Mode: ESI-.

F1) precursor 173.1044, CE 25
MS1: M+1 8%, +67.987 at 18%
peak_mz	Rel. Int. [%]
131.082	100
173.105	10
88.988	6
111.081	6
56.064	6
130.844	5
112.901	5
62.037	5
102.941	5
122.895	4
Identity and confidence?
Ion C6H13N4O2-, likely [M-H]- of C6H14N4O2; structure open. Confidence 0.94. It comes off at 1.9 min.
Possible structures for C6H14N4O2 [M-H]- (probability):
  Arginine, NC(N)=NCCCC(N)C(=O)O: 15%
  other: 85%

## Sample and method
Sample origin: Homo sapiens
Instrument: Thermo Fisher Scientific Orbitrap Fusion
Preparation in this study: Milk and stool extracted with ice-cold methanol (stool in methanol:water 1:1, bead-beaten), diluted 1:10; reversed-phase Luna C18 LC, Orbitrap Fusion, positive and negative mode, 120,000 resolution.
Sample: clinical group: maternal vitamin D sufficient (25-D >45 ng/mL); material: infant stool; extract: methanol; vitamin d status: High; sample source: Infant Stool MS Ionization
Data set: Maternal Vitamin D Status Influences Neuroactive Metabolites in Breast Milk and Shapes the Infant Gut Metabolome
